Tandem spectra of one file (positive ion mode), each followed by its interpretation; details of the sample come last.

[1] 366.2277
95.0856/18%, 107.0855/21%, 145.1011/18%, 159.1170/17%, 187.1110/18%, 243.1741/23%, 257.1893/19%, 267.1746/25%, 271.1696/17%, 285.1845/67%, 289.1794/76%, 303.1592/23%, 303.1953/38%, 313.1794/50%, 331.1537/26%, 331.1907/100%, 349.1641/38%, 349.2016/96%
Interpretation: Ion C20H32NO5+, likely [M+NH4]+ of C20H28O5; structure open. tR 8.6 min.
Fragment ions: 95.0856 C7H11+; 107.0855 C8H11+; 145.1011 C11H13+; 159.1170 C12H15+; 187.1110 C13H15O+; 243.1741 C17H23O+; 257.1893 C18H25O+; 267.1746 C19H23O+; 271.1696 C18H23O2+; 285.1845 C19H25O2+; 289.1794 C18H25O3+; 303.1592 C18H23O4+; 303.1953 C19H27O3+; 313.1794 C20H25O3+; 331.1907 C20H27O4+; 349.2016 C20H29O5+

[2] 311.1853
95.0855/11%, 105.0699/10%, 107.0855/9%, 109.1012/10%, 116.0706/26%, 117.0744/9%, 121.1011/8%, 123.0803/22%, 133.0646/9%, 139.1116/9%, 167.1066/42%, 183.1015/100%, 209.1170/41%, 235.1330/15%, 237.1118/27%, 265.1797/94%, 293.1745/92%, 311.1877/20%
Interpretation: Ion formula C17H27O5+; adduct and structure open. tR 8.5 min.
Fragment ions: 95.0855 C7H11+; 105.0699 C8H9+; 107.0855 C8H11+; 109.1012 C8H13+; 133.0646 C9H9O+; 139.1116 C9H15O+; 167.1066 C10H15O2+; 183.1015 C10H15O3+; 209.1170 C12H17O3+; 235.1330 C14H19O3+; 237.1118 C13H17O4+; 265.1797 C16H25O3+; 293.1745 C17H25O4+; 311.1877 C17H27O5+ (precursor)

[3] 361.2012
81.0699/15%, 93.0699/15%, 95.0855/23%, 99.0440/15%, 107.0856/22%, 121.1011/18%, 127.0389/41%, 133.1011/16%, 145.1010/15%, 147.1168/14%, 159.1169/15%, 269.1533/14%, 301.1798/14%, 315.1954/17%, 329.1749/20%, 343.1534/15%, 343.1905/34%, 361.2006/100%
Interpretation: Ion formula C21H29O5+; adduct and structure open. tR 8.6 min.
Fragment ions: 81.0699 C6H9+; 93.0699 C7H9+; 95.0855 C7H11+; 99.0440 C5H7O2+; 107.0856 C8H11+; 127.0389 C6H7O3+; 145.1010 C11H13+; 147.1168 C11H15+; 159.1169 C12H15+; 269.1533 C18H21O2+; 301.1798 C19H25O3+; 315.1954 C20H27O3+; 329.1749 C20H25O4+; 343.1905 C21H27O4+; 361.2006 C21H29O5+ (precursor)

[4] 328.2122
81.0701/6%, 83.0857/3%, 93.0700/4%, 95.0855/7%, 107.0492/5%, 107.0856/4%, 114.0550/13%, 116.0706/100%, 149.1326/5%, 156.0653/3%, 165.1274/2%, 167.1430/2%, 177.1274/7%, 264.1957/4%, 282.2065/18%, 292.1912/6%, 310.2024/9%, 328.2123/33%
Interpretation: Ion formula C17H30NO5+; adduct and structure open. Class: Carboxylic acids and derivatives. tR 8.4 min.
Fragment ions: 81.0701 C6H9+; 95.0855 C7H11+; 107.0492 C7H7O+; 114.0550 C5H8NO2+; 116.0706 C5H10NO2+; 149.1326 C11H17+; 177.1274 C12H17O+; 264.1957 C16H26NO2+; 282.2065 C16H28NO3+; 292.1912 C17H26NO3+; 310.2024 C17H28NO4+; 328.2123 C17H30NO5+ (precursor)

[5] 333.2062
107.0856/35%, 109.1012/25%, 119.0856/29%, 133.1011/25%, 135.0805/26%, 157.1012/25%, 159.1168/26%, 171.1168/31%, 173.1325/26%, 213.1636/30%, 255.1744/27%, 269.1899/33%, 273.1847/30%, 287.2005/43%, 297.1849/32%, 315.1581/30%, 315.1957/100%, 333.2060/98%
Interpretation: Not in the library, but it fragments like 3,8,12,16-tetramethyl-7,18-dioxatricyclo[13.3.0.06,8]octadeca-2,11,15-trien-17-one (CC1=CCCC2(C)OC2CCC(C)=CC2OC(=O)C(C)=C2CC1) offset by +15.9949 = +O. Formula C20H28O4, [M+H]+. Treat the relationship as a lead only. tR 8.6 min.
Fragment ions: 107.0856 C8H11+; 109.1012 C8H13+; 119.0856 C9H11+; 157.1012 C12H13+; 159.1168 C12H15+; 171.1168 C13H15+; 173.1325 C13H17+; 213.1636 C16H21+; 269.1899 C19H25O+; 273.1847 C18H25O2+; 287.2005 C19H27O2+; 297.1849 C20H25O2+; 315.1957 C20H27O3+; 333.2060 C20H29O4+ (precursor)

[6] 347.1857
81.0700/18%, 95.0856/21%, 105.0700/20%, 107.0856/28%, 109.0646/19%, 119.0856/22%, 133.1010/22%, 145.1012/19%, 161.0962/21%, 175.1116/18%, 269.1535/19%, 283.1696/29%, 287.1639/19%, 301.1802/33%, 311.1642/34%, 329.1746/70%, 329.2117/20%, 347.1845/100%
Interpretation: Ion formula C20H27O5+; adduct and structure open. tR 8.7 min.
Fragment ions: 81.0700 C6H9+; 95.0856 C7H11+; 105.0700 C8H9+; 107.0856 C8H11+; 109.0646 C7H9O+; 119.0856 C9H11+; 145.1012 C11H13+; 161.0962 C11H13O+; 175.1116 C12H15O+; 269.1535 C18H21O2+; 283.1696 C19H23O2+; 287.1639 C18H23O3+; 301.1802 C19H25O3+; 311.1642 C20H23O3+; 329.1746 C20H25O4+; 347.1845 C20H27O5+ (precursor)

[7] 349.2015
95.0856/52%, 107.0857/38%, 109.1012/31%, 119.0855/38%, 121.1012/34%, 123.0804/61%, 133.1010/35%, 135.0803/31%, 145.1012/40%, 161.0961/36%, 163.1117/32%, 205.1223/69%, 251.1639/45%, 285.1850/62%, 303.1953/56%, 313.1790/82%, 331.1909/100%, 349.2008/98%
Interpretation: Ion formula C20H29O5+; adduct and structure open. tR 8.5 min.
Fragment ions: 95.0856 C7H11+; 107.0857 C8H11+; 109.1012 C8H13+; 119.0855 C9H11+; 145.1012 C11H13+; 161.0961 C11H13O+; 163.1117 C11H15O+; 205.1223 C13H17O2+; 251.1639 C15H23O3+; 285.1850 C19H25O2+; 303.1953 C19H27O3+; 313.1790 C20H25O3+; 331.1909 C20H27O4+; 349.2008 C20H29O5+ (precursor)

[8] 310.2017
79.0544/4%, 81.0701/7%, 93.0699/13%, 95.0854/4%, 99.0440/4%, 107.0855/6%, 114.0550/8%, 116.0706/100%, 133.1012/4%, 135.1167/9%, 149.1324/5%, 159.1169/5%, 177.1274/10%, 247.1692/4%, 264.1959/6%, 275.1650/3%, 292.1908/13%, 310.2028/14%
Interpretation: Ion formula C17H28NO4+; adduct and structure open. tR 8.4 min.
Fragment ions: 81.0701 C6H9+; 93.0699 C7H9+; 95.0854 C7H11+; 107.0855 C8H11+; 114.0550 C5H8NO2+; 116.0706 C5H10NO2+; 135.1167 C10H15+; 149.1324 C11H17+; 159.1169 C12H15+; 177.1274 C12H17O+; 247.1692 C16H23O2+; 264.1959 C16H26NO2+; 292.1908 C17H26NO3+; 310.2028 C17H28NO4+ (precursor)

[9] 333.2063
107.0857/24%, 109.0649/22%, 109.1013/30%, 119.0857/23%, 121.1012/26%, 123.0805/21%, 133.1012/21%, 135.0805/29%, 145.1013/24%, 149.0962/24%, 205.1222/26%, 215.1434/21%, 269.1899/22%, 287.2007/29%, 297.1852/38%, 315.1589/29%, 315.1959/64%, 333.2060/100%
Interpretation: Ion formula C20H29O4+; adduct and structure open. tR 8.4 min.
Fragment ions: 107.0857 C8H11+; 109.0649 C7H9O+; 109.1013 C8H13+; 119.0857 C9H11+; 145.1013 C11H13+; 149.0962 C10H13O+; 205.1222 C13H17O2+; 215.1434 C15H19O+; 269.1899 C19H25O+; 287.2007 C19H27O2+; 297.1852 C20H25O2+; 315.1959 C20H27O3+; 333.2060 C20H29O4+ (precursor)

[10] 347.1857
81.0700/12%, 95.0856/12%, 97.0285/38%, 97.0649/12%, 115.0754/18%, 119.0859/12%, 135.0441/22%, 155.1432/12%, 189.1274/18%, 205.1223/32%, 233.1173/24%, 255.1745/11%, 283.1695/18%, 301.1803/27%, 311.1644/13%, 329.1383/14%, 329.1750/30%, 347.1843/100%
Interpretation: Ion formula C20H27O5+; adduct and structure open. tR 8.4 min.
Fragment ions: 81.0700 C6H9+; 95.0856 C7H11+; 97.0285 C5H5O2+; 97.0649 C6H9O+; 115.0754 C6H11O2+; 119.0859 C9H11+; 135.0441 C8H7O2+; 155.1432 C10H19O+; 189.1274 C13H17O+; 205.1223 C13H17O2+; 233.1173 C14H17O3+; 255.1745 C18H23O+; 283.1695 C19H23O2+; 301.1803 C19H25O3+; 311.1644 C20H23O3+; 329.1750 C20H25O4+; 347.1843 C20H27O5+ (precursor)

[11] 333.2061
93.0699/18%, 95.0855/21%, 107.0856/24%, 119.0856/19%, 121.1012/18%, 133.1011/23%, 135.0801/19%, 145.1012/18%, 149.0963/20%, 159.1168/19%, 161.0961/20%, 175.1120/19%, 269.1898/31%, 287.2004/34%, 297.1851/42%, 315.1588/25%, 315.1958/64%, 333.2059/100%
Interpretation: Ion formula C20H29O4+; adduct and structure open. tR 8.7 min.
Fragment ions: 93.0699 C7H9+; 95.0855 C7H11+; 107.0856 C8H11+; 119.0856 C9H11+; 145.1012 C11H13+; 149.0963 C10H13O+; 159.1168 C12H15+; 161.0961 C11H13O+; 175.1120 C12H15O+; 269.1898 C19H25O+; 287.2004 C19H27O2+; 297.1851 C20H25O2+; 315.1958 C20H27O3+; 333.2059 C20H29O4+ (precursor)

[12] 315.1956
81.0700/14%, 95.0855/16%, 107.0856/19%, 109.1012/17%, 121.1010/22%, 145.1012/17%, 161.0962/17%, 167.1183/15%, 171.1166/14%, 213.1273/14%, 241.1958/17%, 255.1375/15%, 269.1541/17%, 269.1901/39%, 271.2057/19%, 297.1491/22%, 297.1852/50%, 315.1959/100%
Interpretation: Ion formula C20H27O3+; adduct and structure open. tR 8.6 min.
Fragment ions: 81.0700 C6H9+; 95.0855 C7H11+; 107.0856 C8H11+; 109.1012 C8H13+; 145.1012 C11H13+; 161.0962 C11H13O+; 171.1166 C13H15+; 213.1273 C15H17O+; 241.1958 C18H25+; 255.1375 C17H19O2+; 269.1541 C18H21O2+; 269.1901 C19H25O+; 271.2057 C19H27O+; 297.1852 C20H25O2+; 315.1959 C20H27O3+ (precursor)

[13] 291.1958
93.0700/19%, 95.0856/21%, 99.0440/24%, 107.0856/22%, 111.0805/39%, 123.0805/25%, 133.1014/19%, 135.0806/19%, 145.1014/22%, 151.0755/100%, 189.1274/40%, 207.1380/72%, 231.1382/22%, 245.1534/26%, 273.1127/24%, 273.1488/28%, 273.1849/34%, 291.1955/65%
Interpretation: Ion formula C18H27O3+; adduct and structure open. tR 8.4 min.
Fragment ions: 93.0700 C7H9+; 95.0856 C7H11+; 99.0440 C5H7O2+; 107.0856 C8H11+; 111.0805 C7H11O+; 145.1014 C11H13+; 151.0755 C9H11O2+; 189.1274 C13H17O+; 207.1380 C13H19O2+; 231.1382 C15H19O2+; 245.1534 C16H21O2+; 273.1849 C18H25O2+; 291.1955 C18H27O3+ (precursor)

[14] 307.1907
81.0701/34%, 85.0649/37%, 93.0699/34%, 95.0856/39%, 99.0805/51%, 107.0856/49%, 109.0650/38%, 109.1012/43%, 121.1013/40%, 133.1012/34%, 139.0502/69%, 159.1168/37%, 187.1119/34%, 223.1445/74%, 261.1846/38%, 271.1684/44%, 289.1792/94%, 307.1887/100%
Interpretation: Ion formula C18H27O4+; adduct and structure open. tR 8.4 min.
Fragment ions: 81.0701 C6H9+; 85.0649 C5H9O+; 93.0699 C7H9+; 95.0856 C7H11+; 99.0805 C6H11O+; 107.0856 C8H11+; 109.0650 C7H9O+; 109.1012 C8H13+; 159.1168 C12H15+; 187.1119 C13H15O+; 261.1846 C17H25O2+; 271.1684 C18H23O2+; 289.1792 C18H25O3+; 307.1887 C18H27O4+ (precursor)

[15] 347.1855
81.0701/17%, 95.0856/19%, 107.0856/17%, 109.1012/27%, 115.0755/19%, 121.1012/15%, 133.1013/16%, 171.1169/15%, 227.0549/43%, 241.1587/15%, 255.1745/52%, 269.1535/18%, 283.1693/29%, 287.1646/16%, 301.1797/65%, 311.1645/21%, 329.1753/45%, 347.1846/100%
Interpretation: Ion formula C20H27O5+; adduct and structure open. tR 8.5 min.
Fragment ions: 81.0701 C6H9+; 95.0856 C7H11+; 107.0856 C8H11+; 109.1012 C8H13+; 115.0755 C6H11O2+; 171.1169 C13H15+; 241.1587 C17H21O+; 255.1745 C18H23O+; 269.1535 C18H21O2+; 283.1693 C19H23O2+; 287.1646 C18H23O3+; 301.1797 C19H25O3+; 311.1645 C20H23O3+; 329.1753 C20H25O4+; 347.1846 C20H27O5+ (precursor)

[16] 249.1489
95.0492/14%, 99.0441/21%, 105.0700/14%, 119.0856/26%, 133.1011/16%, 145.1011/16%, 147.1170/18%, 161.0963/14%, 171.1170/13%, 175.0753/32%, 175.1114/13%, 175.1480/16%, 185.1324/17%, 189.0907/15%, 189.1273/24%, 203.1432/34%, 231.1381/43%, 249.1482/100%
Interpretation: Ion formula C15H21O3+; adduct and structure open. tR 8.4 min.
Fragment ions: 95.0492 C6H7O+; 99.0441 C5H7O2+; 105.0700 C8H9+; 119.0856 C9H11+; 145.1011 C11H13+; 147.1170 C11H15+; 161.0963 C11H13O+; 171.1170 C13H15+; 175.0753 C11H11O2+; 175.1114 C12H15O+; 175.1480 C13H19+; 185.1324 C14H17+; 189.0907 C12H13O2+; 189.1273 C13H17O+; 203.1432 C14H19O+; 231.1381 C15H19O2+; 249.1482 C15H21O3+ (precursor)

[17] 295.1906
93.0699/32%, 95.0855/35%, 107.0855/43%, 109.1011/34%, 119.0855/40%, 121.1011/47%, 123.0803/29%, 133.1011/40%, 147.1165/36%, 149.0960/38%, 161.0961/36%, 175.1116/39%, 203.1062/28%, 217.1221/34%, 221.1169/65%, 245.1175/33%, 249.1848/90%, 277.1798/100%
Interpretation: Ion C17H27O4+, likely [M+H]+ of C17H26O4; structure open. tR 8.8 min.
Fragment ions: 93.0699 C7H9+; 95.0855 C7H11+; 107.0855 C8H11+; 109.1011 C8H13+; 119.0855 C9H11+; 147.1165 C11H15+; 149.0960 C10H13O+; 161.0961 C11H13O+; 175.1116 C12H15O+; 217.1221 C14H17O2+; 221.1169 C13H17O3+; 249.1848 C16H25O2+; 277.1798 C17H25O3+

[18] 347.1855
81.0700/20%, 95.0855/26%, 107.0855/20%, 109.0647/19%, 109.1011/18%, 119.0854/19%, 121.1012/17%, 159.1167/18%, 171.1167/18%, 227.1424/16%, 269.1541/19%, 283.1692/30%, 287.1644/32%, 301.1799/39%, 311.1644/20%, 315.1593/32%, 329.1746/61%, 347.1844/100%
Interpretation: Ion formula C20H27O5+; adduct and structure open. tR 8.6 min.
Fragment ions: 81.0700 C6H9+; 95.0855 C7H11+; 107.0855 C8H11+; 109.0647 C7H9O+; 109.1011 C8H13+; 119.0854 C9H11+; 159.1167 C12H15+; 171.1167 C13H15+; 227.1424 C16H19O+; 269.1541 C18H21O2+; 283.1692 C19H23O2+; 287.1644 C18H23O3+; 301.1799 C19H25O3+; 311.1644 C20H23O3+; 315.1593 C19H23O4+; 329.1746 C20H25O4+; 347.1844 C20H27O5+ (precursor)

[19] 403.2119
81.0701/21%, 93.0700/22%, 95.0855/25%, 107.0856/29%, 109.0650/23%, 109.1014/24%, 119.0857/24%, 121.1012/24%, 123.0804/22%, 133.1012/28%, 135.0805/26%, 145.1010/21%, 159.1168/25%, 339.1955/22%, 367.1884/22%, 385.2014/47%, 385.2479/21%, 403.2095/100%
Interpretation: Ion formula C23H31O6+; adduct and structure open. tR 8.4 min.
Fragment ions: 81.0701 C6H9+; 93.0700 C7H9+; 95.0855 C7H11+; 107.0856 C8H11+; 109.0650 C7H9O+; 109.1014 C8H13+; 119.0857 C9H11+; 145.1010 C11H13+; 159.1168 C12H15+; 339.1955 C22H27O3+; 385.2014 C23H29O5+; 403.2095 C23H31O6+ (precursor)

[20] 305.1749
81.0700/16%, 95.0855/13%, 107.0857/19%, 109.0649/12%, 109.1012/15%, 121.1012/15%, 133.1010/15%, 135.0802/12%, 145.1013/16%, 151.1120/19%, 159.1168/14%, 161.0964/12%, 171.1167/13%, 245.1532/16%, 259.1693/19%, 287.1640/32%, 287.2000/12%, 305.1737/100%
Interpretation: Ion formula C18H25O4+; adduct and structure open. tR 8.8 min.
Fragment ions: 81.0700 C6H9+; 95.0855 C7H11+; 107.0857 C8H11+; 109.0649 C7H9O+; 109.1012 C8H13+; 145.1013 C11H13+; 151.1120 C10H15O+; 159.1168 C12H15+; 161.0964 C11H13O+; 171.1167 C13H15+; 245.1532 C16H21O2+; 259.1693 C17H23O2+; 287.1640 C18H23O3+; 305.1737 C18H25O4+ (precursor)

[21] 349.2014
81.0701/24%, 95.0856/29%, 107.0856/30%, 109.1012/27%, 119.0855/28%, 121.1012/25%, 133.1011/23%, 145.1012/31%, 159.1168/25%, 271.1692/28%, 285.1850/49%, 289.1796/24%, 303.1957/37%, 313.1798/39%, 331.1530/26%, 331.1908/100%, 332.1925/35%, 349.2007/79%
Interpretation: Ion formula C20H29O5+; adduct and structure open. tR 8.4 min.
Fragment ions: 81.0701 C6H9+; 95.0856 C7H11+; 107.0856 C8H11+; 109.1012 C8H13+; 119.0855 C9H11+; 145.1012 C11H13+; 159.1168 C12H15+; 271.1692 C18H23O2+; 285.1850 C19H25O2+; 289.1796 C18H25O3+; 303.1957 C19H27O3+; 313.1798 C20H25O3+; 331.1908 C20H27O4+; 349.2007 C20H29O5+ (precursor)

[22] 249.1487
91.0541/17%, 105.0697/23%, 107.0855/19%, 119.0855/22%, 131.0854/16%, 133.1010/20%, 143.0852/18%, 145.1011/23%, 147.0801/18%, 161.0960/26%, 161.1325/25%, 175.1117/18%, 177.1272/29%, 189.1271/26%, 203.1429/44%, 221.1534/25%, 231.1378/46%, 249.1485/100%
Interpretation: Ion formula C15H21O3+; adduct and structure open. tR 8.7 min.
Fragment ions: 91.0541 C7H7+; 105.0697 C8H9+; 107.0855 C8H11+; 119.0855 C9H11+; 131.0854 C10H11+; 143.0852 C11H11+; 145.1011 C11H13+; 147.0801 C10H11O+; 161.0960 C11H13O+; 161.1325 C12H17+; 175.1117 C12H15O+; 177.1272 C12H17O+; 189.1271 C13H17O+; 203.1429 C14H19O+; 221.1534 C14H21O2+; 231.1378 C15H19O2+; 249.1485 C15H21O3+ (precursor)

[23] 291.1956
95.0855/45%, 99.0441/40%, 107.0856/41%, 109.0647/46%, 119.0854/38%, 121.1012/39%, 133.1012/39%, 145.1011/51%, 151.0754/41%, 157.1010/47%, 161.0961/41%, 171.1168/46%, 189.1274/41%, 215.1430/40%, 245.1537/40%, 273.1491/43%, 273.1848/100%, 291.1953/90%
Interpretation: Ion formula C18H27O3+; adduct and structure open. tR 8.7 min.
Fragment ions: 95.0855 C7H11+; 99.0441 C5H7O2+; 107.0856 C8H11+; 109.0647 C7H9O+; 119.0854 C9H11+; 145.1011 C11H13+; 151.0754 C9H11O2+; 157.1010 C12H13+; 161.0961 C11H13O+; 171.1168 C13H15+; 189.1274 C13H17O+; 215.1430 C15H19O+; 245.1537 C16H21O2+; 273.1848 C18H25O2+; 291.1953 C18H27O3+ (precursor)

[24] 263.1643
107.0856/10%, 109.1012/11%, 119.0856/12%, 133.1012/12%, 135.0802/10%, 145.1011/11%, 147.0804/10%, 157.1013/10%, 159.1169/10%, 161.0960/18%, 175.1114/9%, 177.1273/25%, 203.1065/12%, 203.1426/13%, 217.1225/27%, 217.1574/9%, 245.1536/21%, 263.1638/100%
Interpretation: Ion formula C16H23O3+; adduct and structure open. tR 8.6 min.
Fragment ions: 107.0856 C8H11+; 109.1012 C8H13+; 119.0856 C9H11+; 145.1011 C11H13+; 147.0804 C10H11O+; 157.1013 C12H13+; 159.1169 C12H15+; 161.0960 C11H13O+; 175.1114 C12H15O+; 177.1273 C12H17O+; 203.1065 C13H15O2+; 203.1426 C14H19O+; 217.1225 C14H17O2+; 245.1536 C16H21O2+; 263.1638 C16H23O3+ (precursor)

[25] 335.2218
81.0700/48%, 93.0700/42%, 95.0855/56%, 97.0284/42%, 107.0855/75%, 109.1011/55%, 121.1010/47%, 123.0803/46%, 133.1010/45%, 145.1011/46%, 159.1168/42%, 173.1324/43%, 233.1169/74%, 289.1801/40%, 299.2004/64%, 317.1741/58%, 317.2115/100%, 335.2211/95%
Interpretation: Ion formula C20H31O4+; adduct and structure open. tR 8.7 min.
Fragment ions: 81.0700 C6H9+; 93.0700 C7H9+; 95.0855 C7H11+; 97.0284 C5H5O2+; 107.0855 C8H11+; 109.1011 C8H13+; 145.1011 C11H13+; 159.1168 C12H15+; 173.1324 C13H17+; 233.1169 C14H17O3+; 289.1801 C18H25O3+; 299.2004 C20H27O2+; 317.2115 C20H29O3+; 335.2211 C20H31O4+ (precursor)

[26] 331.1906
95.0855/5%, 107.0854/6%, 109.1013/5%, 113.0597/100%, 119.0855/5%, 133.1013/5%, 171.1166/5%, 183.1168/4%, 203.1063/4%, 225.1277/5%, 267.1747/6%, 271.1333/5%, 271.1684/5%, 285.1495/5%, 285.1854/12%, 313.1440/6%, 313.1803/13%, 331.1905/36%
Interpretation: Ion formula C20H27O4+; adduct and structure open. tR 8.6 min.
Fragment ions: 95.0855 C7H11+; 107.0854 C8H11+; 109.1013 C8H13+; 113.0597 C6H9O2+; 119.0855 C9H11+; 171.1166 C13H15+; 183.1168 C14H15+; 203.1063 C13H15O2+; 225.1277 C16H17O+; 267.1747 C19H23O+; 271.1333 C17H19O3+; 271.1684 C18H23O2+; 285.1495 C18H21O3+; 285.1854 C19H25O2+; 313.1803 C20H25O3+; 331.1905 C20H27O4+ (precursor)

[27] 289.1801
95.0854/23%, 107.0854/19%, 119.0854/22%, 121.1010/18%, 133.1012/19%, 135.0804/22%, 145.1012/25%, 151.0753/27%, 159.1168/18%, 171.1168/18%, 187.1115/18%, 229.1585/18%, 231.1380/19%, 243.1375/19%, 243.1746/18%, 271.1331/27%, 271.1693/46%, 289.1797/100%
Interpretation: Ion formula C18H25O3+; adduct and structure open. tR 8.5 min.
Fragment ions: 95.0854 C7H11+; 107.0854 C8H11+; 119.0854 C9H11+; 145.1012 C11H13+; 151.0753 C9H11O2+; 159.1168 C12H15+; 171.1168 C13H15+; 187.1115 C13H15O+; 229.1585 C16H21O+; 231.1380 C15H19O2+; 243.1375 C16H19O2+; 243.1746 C17H23O+; 271.1693 C18H23O2+; 289.1797 C18H25O3+ (precursor)

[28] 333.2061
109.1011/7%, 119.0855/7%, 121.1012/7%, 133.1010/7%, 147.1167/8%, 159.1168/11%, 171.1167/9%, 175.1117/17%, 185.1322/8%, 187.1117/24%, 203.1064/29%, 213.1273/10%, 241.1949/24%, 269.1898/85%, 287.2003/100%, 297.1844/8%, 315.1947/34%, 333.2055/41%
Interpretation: Ion C20H29O4+, likely [M+H]+ of C20H28O4; structure open. tR 8.5 min.
Fragment ions: 109.1011 C8H13+; 119.0855 C9H11+; 147.1167 C11H15+; 159.1168 C12H15+; 171.1167 C13H15+; 175.1117 C12H15O+; 185.1322 C14H17+; 187.1117 C13H15O+; 203.1064 C13H15O2+; 213.1273 C15H17O+; 241.1949 C18H25+; 269.1898 C19H25O+; 287.2003 C19H27O2+; 297.1844 C20H25O2+; 315.1947 C20H27O3+; 333.2055 C20H29O4+ (precursor)

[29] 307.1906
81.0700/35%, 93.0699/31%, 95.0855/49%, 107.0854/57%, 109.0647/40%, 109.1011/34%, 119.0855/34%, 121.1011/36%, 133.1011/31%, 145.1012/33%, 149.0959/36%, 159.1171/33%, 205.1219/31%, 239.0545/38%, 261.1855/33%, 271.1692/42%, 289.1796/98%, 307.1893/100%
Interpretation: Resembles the [M+H]+ spectrum of parthenolide (C=C1C(=O)OC2C1CCC(C)=CCCC1(C)OC21, m/z 249.1485); the precursor differs by +C3H6O. Ion C18H27O4+, neutral C18H26O4. Treat the relationship as a lead only. tR 8.6 min.
Fragment ions: 81.0700 C6H9+; 93.0699 C7H9+; 95.0855 C7H11+; 107.0854 C8H11+; 109.0647 C7H9O+; 109.1011 C8H13+; 119.0855 C9H11+; 145.1012 C11H13+; 149.0959 C10H13O+; 159.1171 C12H15+; 205.1219 C13H17O2+; 261.1855 C17H25O2+; 271.1692 C18H23O2+; 289.1796 C18H25O3+; 307.1893 C18H27O4+ (precursor)

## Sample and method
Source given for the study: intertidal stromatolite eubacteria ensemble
Acquired on: Q Exactive
This injection: setting: stromatolite barrage pool; method: C18 reverse phase, positive ESI, Q Exactive; site: S4; material: pool water (dissolved organic matter)
Dataset: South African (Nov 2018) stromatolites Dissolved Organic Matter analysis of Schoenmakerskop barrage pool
